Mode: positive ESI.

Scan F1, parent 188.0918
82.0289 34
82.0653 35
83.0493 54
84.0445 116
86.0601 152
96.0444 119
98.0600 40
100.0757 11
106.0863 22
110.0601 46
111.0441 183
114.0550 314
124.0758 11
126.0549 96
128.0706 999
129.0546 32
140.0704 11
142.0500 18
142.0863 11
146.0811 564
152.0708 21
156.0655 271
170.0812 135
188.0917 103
The ion is C8H14NO4+. Observed at 93 s.
Fragment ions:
  83.0493 = C5H7O+
  84.0445 = C4H6NO+
  86.0601 = C4H8NO+
  96.0444 = C5H6NO+
  110.0601 = C6H8NO+
  111.0441 = C6H7O2+
  114.0550 = C5H8NO2+
  126.0549 = C6H8NO2+
  128.0706 = C6H10NO2+
  146.0811 = C6H12NO3+
  156.0655 = C7H10NO3+
  170.0812 = C8H12NO3+
  188.0917 = C8H14NO4+ precursor

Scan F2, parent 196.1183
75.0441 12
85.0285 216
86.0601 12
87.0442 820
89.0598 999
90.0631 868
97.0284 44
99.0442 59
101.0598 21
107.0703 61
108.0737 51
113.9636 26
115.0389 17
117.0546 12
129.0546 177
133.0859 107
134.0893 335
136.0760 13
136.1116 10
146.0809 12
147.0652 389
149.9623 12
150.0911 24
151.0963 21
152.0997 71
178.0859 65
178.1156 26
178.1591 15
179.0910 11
C7H18NO5+; most likely C7H14O5 as [M+NH4]+. No structure assigned. Observed at 108 s.
Fragment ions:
  85.0285 = C4H5O2+
  87.0442 = C4H7O2+
  89.0598 = C4H9O2+
  97.0284 = C5H5O2+
  99.0442 = C5H7O2+
  107.0703 = C4H11O3+
  129.0546 = C6H9O3+
  133.0859 = C6H13O3+
  147.0652 = C6H11O4+

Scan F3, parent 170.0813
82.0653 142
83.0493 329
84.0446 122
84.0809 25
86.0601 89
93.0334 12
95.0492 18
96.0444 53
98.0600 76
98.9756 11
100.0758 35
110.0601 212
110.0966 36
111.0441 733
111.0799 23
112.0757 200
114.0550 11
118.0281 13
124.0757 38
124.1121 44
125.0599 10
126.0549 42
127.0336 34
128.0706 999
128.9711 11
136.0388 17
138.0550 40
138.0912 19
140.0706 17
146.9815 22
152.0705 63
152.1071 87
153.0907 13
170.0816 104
The ion is C8H12NO3+. May be an in-source fragment. Observed at 90 s.
Fragment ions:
  82.0653 = C5H8N+
  83.0493 = C5H7O+
  84.0446 = C4H6NO+
  86.0601 = C4H8NO+
  96.0444 = C5H6NO+
  98.0600 = C5H8NO+
  110.0601 = C6H8NO+
  111.0441 = C6H7O2+
  112.0757 = C6H10NO+
  126.0549 = C6H8NO2+
  128.0706 = C6H10NO2+
  152.0705 = C8H10NO2+
  170.0816 = C8H12NO3+ precursor

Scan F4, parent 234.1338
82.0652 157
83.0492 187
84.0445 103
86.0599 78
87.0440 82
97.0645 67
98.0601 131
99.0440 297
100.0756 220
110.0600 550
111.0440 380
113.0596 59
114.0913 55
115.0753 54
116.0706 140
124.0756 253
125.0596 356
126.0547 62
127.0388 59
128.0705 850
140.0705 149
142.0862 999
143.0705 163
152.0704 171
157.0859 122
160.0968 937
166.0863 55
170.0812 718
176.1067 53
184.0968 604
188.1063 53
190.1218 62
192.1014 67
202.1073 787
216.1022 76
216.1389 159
The ion is C10H20NO5+. Observed at 117 s.
Fragment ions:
  82.0652 = C5H8N+
  83.0492 = C5H7O+
  84.0445 = C4H6NO+
  86.0599 = C4H8NO+
  87.0440 = C4H7O2+
  97.0645 = C6H9O+
  98.0601 = C5H8NO+
  99.0440 = C5H7O2+
  100.0756 = C5H10NO+
  110.0600 = C6H8NO+
  111.0440 = C6H7O2+
  113.0596 = C6H9O2+
  114.0913 = C6H12NO+
  115.0753 = C6H11O2+
  116.0706 = C5H10NO2+
  124.0756 = C7H10NO+
  125.0596 = C7H9O2+
  126.0547 = C6H8NO2+
  127.0388 = C6H7O3+
  128.0705 = C6H10NO2+
  140.0705 = C7H10NO2+
  142.0862 = C7H12NO2+
  143.0705 = C7H11O3+
  152.0704 = C8H10NO2+
  157.0859 = C8H13O3+
  160.0968 = C7H14NO3+
  166.0863 = C9H12NO2+
  170.0812 = C8H12NO3+
  184.0968 = C9H14NO3+
  202.1073 = C9H16NO4+

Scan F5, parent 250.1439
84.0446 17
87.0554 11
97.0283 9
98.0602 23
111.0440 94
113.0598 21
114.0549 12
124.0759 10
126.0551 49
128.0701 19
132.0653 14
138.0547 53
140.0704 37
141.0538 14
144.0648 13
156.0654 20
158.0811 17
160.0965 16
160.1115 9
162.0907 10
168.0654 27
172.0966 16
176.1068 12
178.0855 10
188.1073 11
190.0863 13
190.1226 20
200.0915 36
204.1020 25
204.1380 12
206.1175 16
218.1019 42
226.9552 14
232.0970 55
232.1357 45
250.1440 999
The ion is C14H20NO3+. Observed at 90 s.
Fragment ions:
  84.0446 = C4H6NO+
  97.0283 = C5H5O2+
  98.0602 = C5H8NO+
  111.0440 = C6H7O2+
  113.0598 = C6H9O2+
  114.0549 = C5H8NO2+
  124.0759 = C7H10NO+
  126.0551 = C6H8NO2+
  128.0701 = C6H10NO2+
  132.0653 = C5H10NO3+
  138.0547 = C7H8NO2+
  140.0704 = C7H10NO2+
  141.0538 = C7H9O3+
  144.0648 = C6H10NO3+
  156.0654 = C7H10NO3+
  158.0811 = C7H12NO3+
  160.0965 = C7H14NO3+
  160.1115 = C11H14N+
  162.0907 = C10H12NO+
  168.0654 = C8H10NO3+
  172.0966 = C8H14NO3+
  176.1068 = C11H14NO+
  178.0855 = C10H12NO2+
  188.1073 = C12H14NO+
  190.0863 = C11H12NO2+
  190.1226 = C12H16NO+
  204.1020 = C12H14NO2+
  204.1380 = C13H18NO+
  206.1175 = C12H16NO2+
  250.1440 = C14H20NO3+ precursor

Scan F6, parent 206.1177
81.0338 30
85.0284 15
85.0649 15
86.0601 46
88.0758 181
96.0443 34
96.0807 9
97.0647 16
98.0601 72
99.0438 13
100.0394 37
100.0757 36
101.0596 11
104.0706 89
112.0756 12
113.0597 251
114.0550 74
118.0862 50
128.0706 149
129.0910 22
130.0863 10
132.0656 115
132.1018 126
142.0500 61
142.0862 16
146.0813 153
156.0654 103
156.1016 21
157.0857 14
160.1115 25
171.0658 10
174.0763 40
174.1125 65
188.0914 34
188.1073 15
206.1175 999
The ion is C12H16NO2+. Observed at 93 s.
Fragment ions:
  81.0338 = C5H5O+
  85.0284 = C4H5O2+
  85.0649 = C5H9O+
  86.0601 = C4H8NO+
  88.0758 = C4H10NO+
  96.0443 = C5H6NO+
  97.0647 = C6H9O+
  98.0601 = C5H8NO+
  99.0438 = C5H7O2+
  100.0394 = C4H6NO2+
  100.0757 = C5H10NO+
  101.0596 = C5H9O2+
  104.0706 = C4H10NO2+
  112.0756 = C6H10NO+
  113.0597 = C6H9O2+
  114.0550 = C5H8NO2+
  118.0862 = C5H12NO2+
  128.0706 = C6H10NO2+
  129.0910 = C7H13O2+
  130.0863 = C6H12NO2+
  142.0862 = C7H12NO2+
  156.1016 = C8H14NO2+
  160.1115 = C11H14N+
  188.1073 = C12H14NO+
  206.1175 = C12H16NO2+ precursor

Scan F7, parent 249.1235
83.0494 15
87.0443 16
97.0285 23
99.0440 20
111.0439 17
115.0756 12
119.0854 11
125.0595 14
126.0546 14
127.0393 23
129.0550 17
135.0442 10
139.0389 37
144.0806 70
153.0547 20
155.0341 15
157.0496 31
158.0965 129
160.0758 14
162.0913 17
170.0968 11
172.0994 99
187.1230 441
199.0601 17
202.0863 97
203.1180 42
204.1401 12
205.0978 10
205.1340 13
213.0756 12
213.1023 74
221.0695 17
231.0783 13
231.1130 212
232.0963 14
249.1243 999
C13H17N2O3+; most likely C13H16N2O3 as [M+H]+. No structure assigned. Observed at 112 s.
Fragment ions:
  97.0285 = C5H5O2+
  99.0440 = C5H7O2+
  127.0393 = C6H7O3+
  139.0389 = C7H7O3+
  144.0806 = C10H10N+
  153.0547 = C8H9O3+
  158.0965 = C11H12N+
  172.0994 = C11H12N2+•
  187.1230 = C12H15N2+
  202.0863 = C12H12NO2+
  203.1180 = C12H15N2O+
  213.1023 = C13H13N2O+
  231.1130 = C13H15N2O2+
  249.1243 = C13H17N2O3+ precursor

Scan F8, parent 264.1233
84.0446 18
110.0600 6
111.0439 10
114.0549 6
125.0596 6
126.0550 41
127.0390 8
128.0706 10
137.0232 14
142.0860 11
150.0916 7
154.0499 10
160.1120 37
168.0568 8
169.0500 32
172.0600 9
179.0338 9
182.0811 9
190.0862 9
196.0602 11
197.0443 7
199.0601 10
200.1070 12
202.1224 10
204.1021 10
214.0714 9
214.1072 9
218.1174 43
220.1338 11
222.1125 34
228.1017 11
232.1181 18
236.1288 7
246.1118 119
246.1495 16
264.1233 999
The ion is C14H18NO4+. Observed at 123 s.
Fragment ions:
  84.0446 = C4H6NO+
  110.0600 = C6H8NO+
  111.0439 = C6H7O2+
  114.0549 = C5H8NO2+
  125.0596 = C7H9O2+
  126.0550 = C6H8NO2+
  127.0390 = C6H7O3+
  128.0706 = C6H10NO2+
  137.0232 = C7H5O3+
  142.0860 = C7H12NO2+
  150.0916 = C9H12NO+
  154.0499 = C7H8NO3+
  160.1120 = C11H14N+
  169.0500 = C8H9O4+
  172.0600 = C7H10NO4+
  179.0338 = C9H7O4+
  182.0811 = C9H12NO3+
  190.0862 = C11H12NO2+
  196.0602 = C9H10NO4+
  200.1070 = C13H14NO+
  202.1224 = C13H16NO+
  204.1021 = C12H14NO2+
  214.1072 = C10H16NO4+
  218.1174 = C13H16NO2+
  220.1338 = C13H18NO2+
  222.1125 = C12H16NO3+
  228.1017 = C14H14NO2+
  236.1288 = C13H18NO3+
  246.1118 = C14H16NO3+
  264.1233 = C14H18NO4+ precursor

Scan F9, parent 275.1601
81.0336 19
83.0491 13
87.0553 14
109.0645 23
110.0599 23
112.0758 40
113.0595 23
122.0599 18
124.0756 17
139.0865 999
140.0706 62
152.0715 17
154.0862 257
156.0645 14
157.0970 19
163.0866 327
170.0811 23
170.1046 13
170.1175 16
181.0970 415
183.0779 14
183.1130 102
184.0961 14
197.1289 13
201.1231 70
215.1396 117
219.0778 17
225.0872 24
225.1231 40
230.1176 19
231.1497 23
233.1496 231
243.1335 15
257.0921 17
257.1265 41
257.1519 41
The ion is C12H23N2O5+. Observed at 114 s.
Fragment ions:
  112.0758 = C6H10NO+
  139.0865 = C7H11N2O+
  140.0706 = C7H10NO2+
  154.0862 = C8H12NO2+
  163.0866 = C9H11N2O+
  181.0970 = C9H13N2O2+
  183.1130 = C9H15N2O2+
  201.1231 = C9H17N2O3+
  215.1396 = C10H19N2O3+
  225.1231 = C11H17N2O3+
  233.1496 = C10H21N2O4+

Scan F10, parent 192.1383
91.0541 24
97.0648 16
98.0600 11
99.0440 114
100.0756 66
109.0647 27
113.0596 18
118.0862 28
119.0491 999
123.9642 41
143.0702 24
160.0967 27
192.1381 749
The ion is C12H18NO+. Class: Benzene and substituted derivatives. Observed at 62 s.
Fragment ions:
  100.0756 = C5H10NO+
  119.0491 = C8H7O+
  192.1381 = C12H18NO+ precursor

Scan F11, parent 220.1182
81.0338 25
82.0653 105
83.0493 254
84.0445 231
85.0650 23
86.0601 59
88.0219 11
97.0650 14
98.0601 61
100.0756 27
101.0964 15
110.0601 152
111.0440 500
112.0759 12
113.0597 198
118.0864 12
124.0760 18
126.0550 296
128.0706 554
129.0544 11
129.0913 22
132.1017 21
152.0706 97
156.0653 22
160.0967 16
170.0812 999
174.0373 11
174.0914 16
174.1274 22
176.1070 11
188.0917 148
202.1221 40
C9H18NO5+; most likely C9H17NO5 as [M+H]+. No structure assigned. Class: Organooxygen compounds. Observed at 108 s.
Fragment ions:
  82.0653 = C5H8N+
  83.0493 = C5H7O+
  84.0445 = C4H6NO+
  86.0601 = C4H8NO+
  98.0601 = C5H8NO+
  110.0601 = C6H8NO+
  111.0440 = C6H7O2+
  113.0597 = C6H9O2+
  126.0550 = C6H8NO2+
  128.0706 = C6H10NO2+
  152.0706 = C8H10NO2+
  170.0812 = C8H12NO3+
  188.0917 = C8H14NO4+

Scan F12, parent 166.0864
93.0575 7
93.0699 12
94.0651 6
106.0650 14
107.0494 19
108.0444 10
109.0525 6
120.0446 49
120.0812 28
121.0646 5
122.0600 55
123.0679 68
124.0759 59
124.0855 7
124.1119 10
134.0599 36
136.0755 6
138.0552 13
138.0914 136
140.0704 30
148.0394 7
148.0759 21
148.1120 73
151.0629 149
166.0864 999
The ion is C9H12NO2+. Observed at 126 s.
Fragment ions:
  93.0699 = C7H9+
  106.0650 = C7H8N+
  107.0494 = C7H7O+
  108.0444 = C6H6NO+
  120.0446 = C7H6NO+
  120.0812 = C8H10N+
  122.0600 = C7H8NO+
  123.0679 = C7H9NO+•
  124.0759 = C7H10NO+
  134.0599 = C8H8NO+
  138.0552 = C7H8NO2+
  138.0914 = C8H12NO+
  140.0704 = C7H10NO2+
  148.0759 = C9H10NO+
  151.0629 = C8H9NO2+•
  166.0864 = C9H12NO2+ precursor

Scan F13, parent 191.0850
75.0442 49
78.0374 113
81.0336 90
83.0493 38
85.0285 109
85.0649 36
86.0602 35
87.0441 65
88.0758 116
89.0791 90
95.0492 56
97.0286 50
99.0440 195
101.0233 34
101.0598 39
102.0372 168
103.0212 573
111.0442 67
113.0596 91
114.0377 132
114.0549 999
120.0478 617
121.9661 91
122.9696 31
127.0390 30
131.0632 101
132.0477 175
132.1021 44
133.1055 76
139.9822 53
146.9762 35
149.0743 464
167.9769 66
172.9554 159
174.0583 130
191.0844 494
C7H15N2O2S+; most likely C7H14N2O2S as [M+H]+. No structure assigned. Class: Carboxylic acids and derivatives. Observed at 70 s.
Fragment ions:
  75.0442 = C3H7O2+
  78.0374 = C2H8NS+
  81.0336 = C5H5O+
  85.0285 = C4H5O2+
  87.0441 = C4H7O2+
  88.0758 = C4H10NO+
  95.0492 = C6H7O+
  97.0286 = C5H5O2+
  99.0440 = C5H7O2+
  102.0372 = C4H8NS+
  103.0212 = C4H7OS+
  111.0442 = C6H7O2+
  113.0596 = C6H9O2+
  114.0377 = C5H8NS+
  114.0549 = C5H8NO2+
  120.0478 = C4H10NOS+
  131.0632 = C5H11N2S+
  132.0477 = C5H10NOS+
  132.1021 = C6H14NO2+
  149.0743 = C5H13N2OS+
  174.0583 = C7H12NO2S+
  191.0844 = C7H15N2O2S+ precursor
Structure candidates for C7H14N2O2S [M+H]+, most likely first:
  S-[2-(3-aminopropanoylamino)ethyl] ethanethioate, CC(=O)SCCNC(=O)CCN 38%
  CC(=O)NCCC(=O)SCCN (in silico) 4%
  not listed 58%

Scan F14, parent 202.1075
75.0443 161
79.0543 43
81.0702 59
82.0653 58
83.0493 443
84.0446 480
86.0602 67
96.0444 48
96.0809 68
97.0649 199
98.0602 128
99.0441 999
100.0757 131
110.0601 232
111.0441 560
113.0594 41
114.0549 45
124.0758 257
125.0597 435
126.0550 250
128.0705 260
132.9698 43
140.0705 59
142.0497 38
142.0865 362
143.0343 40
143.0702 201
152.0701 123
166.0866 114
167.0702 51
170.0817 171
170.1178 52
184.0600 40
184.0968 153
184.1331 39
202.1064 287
The ion is C9H16NO4+. May be an in-source fragment. Observed at 88 s.
Fragment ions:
  75.0443 = C3H7O2+
  79.0543 = C6H7+
  81.0702 = C6H9+
  82.0653 = C5H8N+
  83.0493 = C5H7O+
  84.0446 = C4H6NO+
  86.0602 = C4H8NO+
  96.0444 = C5H6NO+
  96.0809 = C6H10N+
  97.0649 = C6H9O+
  98.0602 = C5H8NO+
  99.0441 = C5H7O2+
  100.0757 = C5H10NO+
  110.0601 = C6H8NO+
  111.0441 = C6H7O2+
  113.0594 = C6H9O2+
  114.0549 = C5H8NO2+
  124.0758 = C7H10NO+
  125.0597 = C7H9O2+
  126.0550 = C6H8NO2+
  128.0705 = C6H10NO2+
  140.0705 = C7H10NO2+
  142.0865 = C7H12NO2+
  143.0343 = C6H7O4+
  143.0702 = C7H11O3+
  152.0701 = C8H10NO2+
  166.0866 = C9H12NO2+
  167.0702 = C9H11O3+
  170.0817 = C8H12NO3+
  184.0968 = C9H14NO3+
  202.1064 = C9H16NO4+ precursor

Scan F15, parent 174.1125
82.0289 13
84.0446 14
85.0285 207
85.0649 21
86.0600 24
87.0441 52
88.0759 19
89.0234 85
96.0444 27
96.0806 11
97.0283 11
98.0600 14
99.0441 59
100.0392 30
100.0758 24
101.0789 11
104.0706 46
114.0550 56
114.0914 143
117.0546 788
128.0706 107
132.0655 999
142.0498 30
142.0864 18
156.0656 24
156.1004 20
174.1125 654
C8H16NO3+; most likely C8H15NO3 as [M+H]+. No structure assigned. Observed at 115 s.
Fragment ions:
  85.0285 = C4H5O2+
  87.0441 = C4H7O2+
  89.0234 = C3H5O3+
  99.0441 = C5H7O2+
  104.0706 = C4H10NO2+
  114.0550 = C5H8NO2+
  114.0914 = C6H12NO+
  117.0546 = C5H9O3+
  128.0706 = C6H10NO2+
  132.0655 = C5H10NO3+
  174.1125 = C8H16NO3+ precursor

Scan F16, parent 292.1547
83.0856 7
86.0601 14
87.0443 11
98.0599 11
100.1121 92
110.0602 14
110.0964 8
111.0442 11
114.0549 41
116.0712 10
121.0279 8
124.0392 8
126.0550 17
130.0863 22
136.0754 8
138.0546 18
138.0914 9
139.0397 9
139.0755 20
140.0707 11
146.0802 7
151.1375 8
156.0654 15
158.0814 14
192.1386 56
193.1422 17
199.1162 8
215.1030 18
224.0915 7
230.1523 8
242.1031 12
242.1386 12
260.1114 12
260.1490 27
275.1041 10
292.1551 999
The ion is C16H22NO4+. Observed at 83 s.
Fragment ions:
  83.0856 = C6H11+
  86.0601 = C4H8NO+
  87.0443 = C4H7O2+
  98.0599 = C5H8NO+
  100.1121 = C6H14N+
  110.0602 = C6H8NO+
  110.0964 = C7H12N+
  111.0442 = C6H7O2+
  114.0549 = C5H8NO2+
  116.0712 = C5H10NO2+
  121.0279 = C7H5O2+
  124.0392 = C6H6NO2+
  126.0550 = C6H8NO2+
  130.0863 = C6H12NO2+
  136.0754 = C8H10NO+
  138.0546 = C7H8NO2+
  138.0914 = C8H12NO+
  139.0397 = C7H7O3+
  139.0755 = C8H11O2+
  140.0707 = C7H10NO2+
  156.0654 = C7H10NO3+
  158.0814 = C7H12NO3+
  192.1386 = C12H18NO+
  224.0915 = C11H14NO4+
  242.1386 = C12H20NO4+
  292.1551 = C16H22NO4+ precursor

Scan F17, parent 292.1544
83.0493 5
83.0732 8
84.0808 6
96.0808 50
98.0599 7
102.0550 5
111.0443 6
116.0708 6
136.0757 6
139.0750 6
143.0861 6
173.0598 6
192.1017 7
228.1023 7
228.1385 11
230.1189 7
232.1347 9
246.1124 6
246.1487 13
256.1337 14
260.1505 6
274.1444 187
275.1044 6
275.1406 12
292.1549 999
C16H22NO4+; most likely C16H21NO4 as [M+H]+. No structure assigned. Observed at 116 s.
Fragment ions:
  96.0808 = C6H10N+
  228.1385 = C15H18NO+
  246.1487 = C15H20NO2+
  256.1337 = C16H18NO2+
  274.1444 = C16H20NO3+
  292.1549 = C16H22NO4+ precursor
Structure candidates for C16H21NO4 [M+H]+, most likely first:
  O=C1CC2CC3C(=O)C4(O)N5CCCC13C4(C2)C(O)CC5 18%
  O=C1C=C2C(O)(CCCN3CCC4=CCC(O)CC423)CO1 12%
  not listed 70%

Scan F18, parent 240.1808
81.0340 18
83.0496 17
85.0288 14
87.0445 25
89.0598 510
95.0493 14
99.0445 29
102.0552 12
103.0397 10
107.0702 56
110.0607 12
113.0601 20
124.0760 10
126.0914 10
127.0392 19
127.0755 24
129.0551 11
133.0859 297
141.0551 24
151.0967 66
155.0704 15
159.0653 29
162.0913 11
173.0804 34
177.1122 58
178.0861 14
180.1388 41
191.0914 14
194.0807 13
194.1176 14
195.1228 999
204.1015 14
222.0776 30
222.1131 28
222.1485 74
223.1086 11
C10H26NO5+; most likely C10H22O5 as [M+NH4]+. No structure assigned. Observed at 116 s.
Fragment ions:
  89.0598 = C4H9O2+
  107.0702 = C4H11O3+
  151.0967 = C6H15O4+
  177.1122 = C8H17O4+
  195.1228 = C8H19O5+
Structure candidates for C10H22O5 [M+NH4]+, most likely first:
  3,6,9,12-Tetraoxatetradecan-1-ol, CCOCCOCCOCCOCCO 43%
  not listed 57%

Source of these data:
Source given for the study: environmental samples
Acquired on: Q Exactive
Preparation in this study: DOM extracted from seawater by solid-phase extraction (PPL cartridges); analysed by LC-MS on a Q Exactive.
Extract: solid-phase extraction (PPL)
Method: Q Exactive LC-MS
Material: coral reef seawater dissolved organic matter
Setting: coral reef
Title: DOM - Curacao Coral Reef
